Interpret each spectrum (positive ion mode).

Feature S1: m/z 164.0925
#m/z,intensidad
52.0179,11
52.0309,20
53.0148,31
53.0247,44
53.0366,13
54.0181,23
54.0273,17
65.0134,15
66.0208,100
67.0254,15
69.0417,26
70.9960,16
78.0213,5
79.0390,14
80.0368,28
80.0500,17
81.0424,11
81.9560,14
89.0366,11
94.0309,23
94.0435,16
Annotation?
C7H10N5+; most likely C7H9N5 as [M+H]+. No structure assigned. (p = 0.93). It comes off at 0.6 min.
Assigned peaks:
- 52.0179 C3H2N+
- 53.0148 C2HN2+
- 65.0134 C3HN2+ (C4H9N3 lost)
- 80.0500 C5H6N+ (C2H4N4 lost)
Candidates, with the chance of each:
- 6-dimethylaminopurine, CN(C)c1ncnc2nc[nH]c12 as [M+H]+: 30%
- 3,9-dimethyladenine, Cn1cnc2c(N)nc[n+](C)c21 as [M]+: 12%
- 1-cyclobutyl-1,2-diisocyanoguanidine, [C-]#[N+]N=C(N)N([N+]#[C-])C1CCC1 as [M+H]+: 4%
- none of these: 54%

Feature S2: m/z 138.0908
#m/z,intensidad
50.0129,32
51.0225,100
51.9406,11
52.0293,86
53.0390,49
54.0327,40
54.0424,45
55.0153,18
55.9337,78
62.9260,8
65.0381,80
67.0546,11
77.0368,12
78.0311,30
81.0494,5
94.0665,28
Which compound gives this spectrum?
Ion formula C8H12NO+; adduct and structure open. (p = 1.00). It comes off at 0.6 min.
Assigned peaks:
- 51.0225 C4H3+ (C4H9NO lost)
- 53.0390 C4H5+ (C4H7NO lost)
- 54.0327 C3H4N+ (C5H8O lost)
- 65.0381 C5H5+ (C3H7NO lost)
- 67.0546 C5H7+ (C3H5NO lost)
- 77.0368 C6H5+ (C2H7NO lost)
- 94.0665 C6H8N+ (C2H4O lost)
Candidates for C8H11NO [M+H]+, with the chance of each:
- Tyramine, NCCc1ccc(O)cc1: 12%
- 3-Dimethylaminophenol, CN(C)c1cccc(O)c1: 3%
- 1,2,3-trimethylpyridin-4-one, Cc1c(C)n(C)ccc1=O: 3%
- none of these: 82%

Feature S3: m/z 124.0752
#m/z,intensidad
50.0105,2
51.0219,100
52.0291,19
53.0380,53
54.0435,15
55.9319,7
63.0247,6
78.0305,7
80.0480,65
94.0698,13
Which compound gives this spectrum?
C7H10NO+; most likely C7H9NO as [M+H]+. No structure assigned. Likely class: Pyridines and derivatives. (p = 0.96). It comes off at 0.6 min.
Assigned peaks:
- 51.0219 C4H3+ (C3H7NO lost)
- 53.0380 C4H5+ (C3H5NO lost)
- 80.0480 C5H6N+ (C2H4O lost)

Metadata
Species: Antarctic bacteria
MS platform: Agilent QTOF
This injection: medium: YES
Data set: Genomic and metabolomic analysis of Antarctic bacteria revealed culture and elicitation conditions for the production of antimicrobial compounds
